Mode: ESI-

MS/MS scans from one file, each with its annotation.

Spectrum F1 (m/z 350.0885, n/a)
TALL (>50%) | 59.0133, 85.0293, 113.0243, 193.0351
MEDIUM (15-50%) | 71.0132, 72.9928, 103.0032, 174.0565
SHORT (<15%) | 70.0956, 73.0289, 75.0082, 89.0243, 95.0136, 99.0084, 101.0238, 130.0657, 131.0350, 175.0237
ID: Ion C16H16NO8-, likely [M-H]- of C16H17NO8; structure open.
Assigned peaks: 59.0133: C2H3O2-; 71.0132: C3H3O2-; 72.9928: C2HO3-; 73.0289: C3H5O2-; 85.0293: C4H5O2-; 89.0243: C3H5O3-; 95.0136: C5H3O2-; 99.0084: C4H3O3-; 101.0238: C4H5O3-; 103.0032: C3H3O4-; 113.0243: C5H5O3-; 130.0657: C9H8N-; 131.0350: C5H7O4-; 174.0565: C10H8NO2-; 175.0237: C6H7O6-; 193.0351: C6H9O7-
Ranked candidates for C16H17NO8 [M-H]-: 0.14 Indolylacetylglucuronide, O=C(Cc1c[nH]c2ccccc12)OC1OC(C(=O)O)C(O)C(O)C1O; 0.86 other

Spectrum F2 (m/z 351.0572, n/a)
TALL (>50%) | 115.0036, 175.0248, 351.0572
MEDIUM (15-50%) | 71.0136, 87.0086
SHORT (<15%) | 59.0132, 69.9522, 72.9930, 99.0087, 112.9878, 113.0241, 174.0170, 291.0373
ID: Ion formula C12H15O12-; adduct and structure open. Class: Dihydrofurans.
Assigned peaks: 59.0132: C2H3O2-; 71.0136: C3H3O2-; 72.9930: C2HO3-; 87.0086: C3H3O3-; 99.0087: C4H3O3-; 113.0241: C5H5O3-; 115.0036: C4H3O4-; 175.0248: C6H7O6-; 351.0572: precursor

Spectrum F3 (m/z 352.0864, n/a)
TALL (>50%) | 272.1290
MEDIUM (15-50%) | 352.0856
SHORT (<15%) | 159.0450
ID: Ion C16H18NO6S-, likely [M-H]- of C16H19NO6S; structure open.
Assigned peaks: 159.0450: C10H7O2-; 272.1290: C16H18NO3- (loss of SO3); 352.0856: precursor

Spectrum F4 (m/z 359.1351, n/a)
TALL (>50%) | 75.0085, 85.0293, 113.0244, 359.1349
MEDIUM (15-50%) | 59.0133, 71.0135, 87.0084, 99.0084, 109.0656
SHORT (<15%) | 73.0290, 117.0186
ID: Level 3: related to the [M-H]- ion of 2-[1-hydroxy-1-(4-methoxyphenyl)propan-2-yl]oxy-6-(hydroxymethyl)oxane-3,4,5-triol, COc1ccc(C(O)C(C)OC2OC(CO)C(O)C(O)C2O)cc1, with +O (+15.9949 Da). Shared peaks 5, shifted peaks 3. Formula C16H24O9, [M-H]-. The link is tentative.
Assigned peaks: 59.0133: C2H3O2-; 71.0135: C3H3O2-; 73.0290: C3H5O2-; 75.0085: C2H3O3-; 85.0293: C4H5O2-; 87.0084: C3H3O3-; 99.0084: C4H3O3-; 113.0244: C5H5O3-; 117.0186: C4H5O4-; 359.1349: precursor

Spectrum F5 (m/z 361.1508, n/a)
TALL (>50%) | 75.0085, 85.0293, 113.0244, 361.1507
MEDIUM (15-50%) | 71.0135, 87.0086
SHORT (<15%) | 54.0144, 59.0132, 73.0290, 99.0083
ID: Ion formula C16H25O9-; adduct and structure open.
Assigned peaks: 59.0132: C2H3O2-; 71.0135: C3H3O2-; 73.0290: C3H5O2-; 75.0085: C2H3O3-; 85.0293: C4H5O2-; 87.0086: C3H3O3-; 99.0083: C4H3O3-; 113.0244: C5H5O3-; 361.1507: precursor

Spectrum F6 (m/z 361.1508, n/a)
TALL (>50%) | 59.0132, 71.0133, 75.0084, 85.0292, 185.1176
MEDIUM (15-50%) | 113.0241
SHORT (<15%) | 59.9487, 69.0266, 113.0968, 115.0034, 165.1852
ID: Ion C16H25O9-, likely [M-H]- of C16H26O9; structure open.
Assigned peaks: 59.0132: C2H3O2-; 71.0133: C3H3O2-; 75.0084: C2H3O3-; 85.0292: C4H5O2-; 113.0241: C5H5O3-; 113.0968: C7H13O-; 115.0034: C4H3O4-; 185.1176: C10H17O3-

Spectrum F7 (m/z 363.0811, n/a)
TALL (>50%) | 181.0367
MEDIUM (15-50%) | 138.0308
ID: Ion formula C12H11N8O6-; adduct and structure open. Class: Imidazopyrimidines.
Assigned peaks: 138.0308: C5H4N3O2-; 181.0367: C6H5N4O3-

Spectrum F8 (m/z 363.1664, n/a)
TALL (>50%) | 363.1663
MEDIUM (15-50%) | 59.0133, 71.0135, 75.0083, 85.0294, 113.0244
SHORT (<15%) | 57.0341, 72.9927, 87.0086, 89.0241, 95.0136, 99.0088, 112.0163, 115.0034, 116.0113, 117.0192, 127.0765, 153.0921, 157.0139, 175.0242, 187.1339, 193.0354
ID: Ion C16H27O9-, likely [M-H]- of C16H28O9; structure open.
Assigned peaks: 57.0341: C3H5O-; 59.0133: C2H3O2-; 71.0135: C3H3O2-; 72.9927: C2HO3-; 75.0083: C2H3O3-; 85.0294: C4H5O2-; 87.0086: C3H3O3-; 89.0241: C3H5O3-; 95.0136: C5H3O2-; 99.0088: C4H3O3-; 113.0244: C5H5O3-; 115.0034: C4H3O4-; 117.0192: C4H5O4-; 127.0765: C7H11O2-; 153.0921: C9H13O2-; 157.0139: C6H5O5-; 175.0242: C6H7O6-; 187.1339: C10H19O3-; 363.1663: precursor

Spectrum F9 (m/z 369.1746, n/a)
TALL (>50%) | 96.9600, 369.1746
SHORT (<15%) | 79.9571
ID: Ion C19H29O5S-, likely [M-H]- of C19H30O5S; structure open. Class: Steroids and steroid derivatives.
Assigned peaks: 96.9600: HO4S-; 369.1746: precursor
Ranked candidates for C19H30O5S [M-H]-: 0.30 epiandrosterone sulfate, CC12CCC3C(CCC4CC(OS(=O)(=O)O)CCC43C)C1CCC2=O; 0.16 4-androsten-3beta,17beta-diol 17-sulfate, CC12CCC(O)C=C1CCC1C2CCC2(C)C(OS(=O)(=O)O)CCC12; 0.04 CC12CCCC1C1CC=C3CC(OS(=O)(=O)O)CC(O)C3(C)C1CC2; 0.03 CC12CCCC1C1CC=C3CCCC(O)(OS(=O)(=O)O)C3(C)C1CC2; 0.47 other

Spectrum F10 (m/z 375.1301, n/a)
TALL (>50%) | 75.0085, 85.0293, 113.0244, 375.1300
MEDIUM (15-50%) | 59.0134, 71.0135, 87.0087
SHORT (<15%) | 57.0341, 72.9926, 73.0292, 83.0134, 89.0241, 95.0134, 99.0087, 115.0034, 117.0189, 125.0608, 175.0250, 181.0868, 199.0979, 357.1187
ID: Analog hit: 6-(3-benzoyloxy-2-hydroxypropoxy)-3,4,5-trihydroxyoxane-2-carboxylic acid | O=C(OCC(O)COC1OC(C(=O)O)C(O)C(O)C1O)c1ccccc1 | [M-H]- | delta +4.0313 | +H4. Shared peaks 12, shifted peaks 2. That gives C16H24O10 ([M-H]-). Treat the relationship as a lead only.
Assigned peaks: 57.0341: C3H5O-; 59.0134: C2H3O2-; 71.0135: C3H3O2-; 72.9926: C2HO3-; 73.0292: C3H5O2-; 75.0085: C2H3O3-; 83.0134: C4H3O2-; 85.0293: C4H5O2-; 87.0087: C3H3O3-; 89.0241: C3H5O3-; 95.0134: C5H3O2-; 99.0087: C4H3O3-; 113.0244: C5H5O3-; 115.0034: C4H3O4-; 117.0189: C4H5O4-; 125.0608: C7H9O2-; 375.1300: precursor

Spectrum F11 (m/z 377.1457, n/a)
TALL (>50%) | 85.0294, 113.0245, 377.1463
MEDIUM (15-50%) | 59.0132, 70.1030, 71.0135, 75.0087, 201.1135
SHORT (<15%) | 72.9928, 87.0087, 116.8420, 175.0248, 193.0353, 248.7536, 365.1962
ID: Ion formula C16H25O10-; adduct and structure open.
Assigned peaks: 59.0132: C2H3O2-; 71.0135: C3H3O2-; 72.9928: C2HO3-; 75.0087: C2H3O3-; 85.0294: C4H5O2-; 87.0087: C3H3O3-; 113.0245: C5H5O3-; 175.0248: C6H7O6-; 193.0353: C6H9O7-; 201.1135: C10H17O4-; 377.1463: precursor

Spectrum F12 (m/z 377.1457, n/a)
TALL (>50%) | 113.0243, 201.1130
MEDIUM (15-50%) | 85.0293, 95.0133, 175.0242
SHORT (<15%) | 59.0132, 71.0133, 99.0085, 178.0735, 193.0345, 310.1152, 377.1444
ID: Ion formula C16H25O10-; adduct and structure open.
Assigned peaks: 59.0132: C2H3O2-; 71.0133: C3H3O2-; 85.0293: C4H5O2-; 95.0133: C5H3O2-; 99.0085: C4H3O3-; 113.0243: C5H5O3-; 175.0242: C6H7O6-; 193.0345: C6H9O7-; 201.1130: C10H17O4-; 377.1444: precursor

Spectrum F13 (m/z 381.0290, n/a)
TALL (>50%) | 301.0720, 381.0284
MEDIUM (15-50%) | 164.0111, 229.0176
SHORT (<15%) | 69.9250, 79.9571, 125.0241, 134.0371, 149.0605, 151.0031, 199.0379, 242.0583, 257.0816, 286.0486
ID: Ion C16H13O9S-, likely [M-H]- of C16H14O9S; structure open. Class: Flavonoids.
Assigned peaks: 149.0605: C9H9O2-; 229.0176: C9H9O5S-; 242.0583: C14H10O4-•; 286.0486: C15H10O6-•; 301.0720: C16H13O6- (loss of SO3); 381.0284: precursor
Ranked candidates for C16H14O9S [M-H]-: 0.13 hesperetin 3'-O-sulfate, COc1ccc(C2CC(=O)c3c(O)cc(O)cc3O2)cc1OS(=O)(=O)O; 0.05 COc1cc(C2CC(=O)c3c(O)cc(O)cc3O2)ccc1OS(=O)(=O)O (in silico); 0.82 other

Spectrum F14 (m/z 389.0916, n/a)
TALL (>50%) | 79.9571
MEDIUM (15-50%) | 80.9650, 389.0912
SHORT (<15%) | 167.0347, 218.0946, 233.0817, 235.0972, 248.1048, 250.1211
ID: Ion C16H21O9S-, likely [M-H]- of C16H22O9S; structure open.
Assigned peaks: 80.9650: HO3S-; 167.0347: C8H7O4-; 233.0817: C13H13O4-; 235.0972: C13H15O4-; 250.1211: C14H18O4-•; 389.0912: precursor

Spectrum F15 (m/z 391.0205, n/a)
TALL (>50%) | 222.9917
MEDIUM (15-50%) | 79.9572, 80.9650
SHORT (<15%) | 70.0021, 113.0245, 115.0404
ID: Unknown.

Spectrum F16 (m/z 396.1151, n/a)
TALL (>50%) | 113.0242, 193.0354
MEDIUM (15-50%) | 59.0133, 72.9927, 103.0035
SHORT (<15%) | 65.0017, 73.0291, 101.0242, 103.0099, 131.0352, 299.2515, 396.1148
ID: Ion C14H22NO12-, likely [M-H]- of C14H23NO12; structure open.
Assigned peaks: 59.0133: C2H3O2-; 72.9927: C2HO3-; 73.0291: C3H5O2-; 101.0242: C4H5O3-; 103.0035: C3H3O4-; 113.0242: C5H5O3-; 131.0352: C5H7O4-; 193.0354: C6H9O7-; 396.1148: precursor
Ranked candidates for C14H23NO12 [M-H]-: 0.19 beta-GlcpA-(1->3)-GalpNAc, CC(=O)NC1C(O)OC(CO)C(O)C1OC1OC(C(=O)O)C(O)C(O)C1O; 0.08 CC(=O)NC(C=O)C(OC(=O)C(O)C(O)C(O)C(O)C=O)C(O)C(O)CO; 0.04 CC(=O)NC(C=O)C(OC1OC(C(=O)O)C(O)C(O)C1O)C(O)C(O)CO; 0.69 other

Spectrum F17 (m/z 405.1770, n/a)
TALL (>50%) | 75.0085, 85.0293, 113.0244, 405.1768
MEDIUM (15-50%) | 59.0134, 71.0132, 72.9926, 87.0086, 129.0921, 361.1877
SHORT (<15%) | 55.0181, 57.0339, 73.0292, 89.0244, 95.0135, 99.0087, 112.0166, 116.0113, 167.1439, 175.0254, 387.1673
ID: Ion C18H29O10-, likely [M-H]- of C18H30O10; structure open.
Assigned peaks: 55.0181: C3H3O-; 57.0339: C3H5O-; 59.0134: C2H3O2-; 71.0132: C3H3O2-; 72.9926: C2HO3-; 73.0292: C3H5O2-; 75.0085: C2H3O3-; 85.0293: C4H5O2-; 87.0086: C3H3O3-; 89.0244: C3H5O3-; 95.0135: C5H3O2-; 99.0087: C4H3O3-; 112.0166: C5H4O3-•; 113.0244: C5H5O3-; 129.0921: C7H13O2-; 167.1439: C11H19O-; 405.1768: precursor

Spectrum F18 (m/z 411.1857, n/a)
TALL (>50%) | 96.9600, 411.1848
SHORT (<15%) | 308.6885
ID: Unassigned.

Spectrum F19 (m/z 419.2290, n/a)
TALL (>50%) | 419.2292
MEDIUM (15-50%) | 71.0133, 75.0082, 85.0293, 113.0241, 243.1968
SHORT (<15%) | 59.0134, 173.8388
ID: Ion C20H35O9-, likely [M-H]- of C20H36O9; structure open. Class: Fatty Acyls.
Assigned peaks: 59.0134: C2H3O2-; 71.0133: C3H3O2-; 75.0082: C2H3O3-; 85.0293: C4H5O2-; 113.0241: C5H5O3-; 243.1968: C14H27O3-; 419.2292: precursor

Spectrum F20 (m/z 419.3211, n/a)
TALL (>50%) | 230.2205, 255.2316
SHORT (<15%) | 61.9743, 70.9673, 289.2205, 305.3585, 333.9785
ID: Unknown.

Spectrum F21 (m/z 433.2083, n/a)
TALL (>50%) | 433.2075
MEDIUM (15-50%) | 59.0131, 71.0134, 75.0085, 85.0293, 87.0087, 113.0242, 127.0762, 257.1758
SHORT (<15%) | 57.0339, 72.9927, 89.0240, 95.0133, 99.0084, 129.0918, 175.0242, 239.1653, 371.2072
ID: Ion C20H33O10-, likely [M-H]- of C20H34O10; structure open.
Assigned peaks: 57.0339: C3H5O-; 59.0131: C2H3O2-; 71.0134: C3H3O2-; 72.9927: C2HO3-; 75.0085: C2H3O3-; 85.0293: C4H5O2-; 87.0087: C3H3O3-; 89.0240: C3H5O3-; 95.0133: C5H3O2-; 99.0084: C4H3O3-; 113.0242: C5H5O3-; 127.0762: C7H11O2-; 129.0918: C7H13O2-; 175.0242: C6H7O6-; 239.1653: C14H23O3-; 257.1758: C14H25O4-; 371.2072: C19H31O7- (loss of CH2O3); 433.2075: precursor

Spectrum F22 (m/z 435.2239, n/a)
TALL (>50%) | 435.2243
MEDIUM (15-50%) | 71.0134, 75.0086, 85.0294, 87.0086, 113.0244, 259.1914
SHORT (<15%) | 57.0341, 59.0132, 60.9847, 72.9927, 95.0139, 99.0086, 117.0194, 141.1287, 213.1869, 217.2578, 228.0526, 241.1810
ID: Ion formula C20H35O10-; adduct and structure open. Class: Fatty Acyls.
Assigned peaks: 57.0341: C3H5O-; 59.0132: C2H3O2-; 71.0134: C3H3O2-; 72.9927: C2HO3-; 75.0086: C2H3O3-; 85.0294: C4H5O2-; 87.0086: C3H3O3-; 95.0139: C5H3O2-; 99.0086: C4H3O3-; 113.0244: C5H5O3-; 117.0194: C4H5O4-; 141.1287: C9H17O-; 241.1810: C14H25O3-; 259.1914: C14H27O4-; 435.2243: precursor

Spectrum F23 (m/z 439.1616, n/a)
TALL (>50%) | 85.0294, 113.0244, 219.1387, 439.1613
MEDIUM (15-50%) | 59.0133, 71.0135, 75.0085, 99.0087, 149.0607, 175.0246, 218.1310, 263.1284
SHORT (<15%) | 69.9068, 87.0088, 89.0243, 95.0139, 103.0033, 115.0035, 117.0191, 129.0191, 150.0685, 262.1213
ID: Level 3: related to the [M-H]- ion of alpha-CEHC glucuronide, Cc1c(C)c2c(c(C)c1OC1OC(C(=O)O)C(O)C(O)C1O)CCC(C)(CCC(=O)O)O2, with -CH2 (-14.0157 Da). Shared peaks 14, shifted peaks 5. So [M-H]- of C21H28O10. Suggests one CH2 fewer (demethylated form or lower homolog). The link is tentative.
Assigned peaks: 59.0133: C2H3O2-; 71.0135: C3H3O2-; 75.0085: C2H3O3-; 85.0294: C4H5O2-; 87.0088: C3H3O3-; 95.0139: C5H3O2-; 99.0087: C4H3O3-; 103.0033: C3H3O4-; 113.0244: C5H5O3-; 115.0035: C4H3O4-; 117.0191: C4H5O4-; 129.0191: C5H5O4-; 149.0607: C9H9O2-; 175.0246: C6H7O6-; 218.1310: C14H18O2-•; 219.1387: C14H19O2-; 262.1213: C15H18O4-•; 263.1284: C15H19O4-; 439.1613: precursor

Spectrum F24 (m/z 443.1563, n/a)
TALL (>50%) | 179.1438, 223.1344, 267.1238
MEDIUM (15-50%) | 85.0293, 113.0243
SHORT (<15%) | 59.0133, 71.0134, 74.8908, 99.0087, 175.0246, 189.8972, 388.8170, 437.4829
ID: Ion formula C20H27O11-; adduct and structure open.
Assigned peaks: 59.0133: C2H3O2-; 71.0134: C3H3O2-; 85.0293: C4H5O2-; 99.0087: C4H3O3-; 113.0243: C5H5O3-; 175.0246: C6H7O6-; 179.1438: C12H19O-; 223.1344: C13H19O3-; 267.1238: C14H19O5-

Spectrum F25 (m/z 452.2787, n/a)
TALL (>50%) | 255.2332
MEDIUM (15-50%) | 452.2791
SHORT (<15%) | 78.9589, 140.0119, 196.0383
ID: Fragments are those of a lysophosphatidylethanolamine. Mass fits LPE 16:0, C21H44NO7P, as [M-H]-.
Assigned peaks: 78.9589: O3P-; 140.0119: C2H7NO4P-; 196.0383: C5H11NO5P-; 255.2332: C16H31O2-; 452.2791: precursor
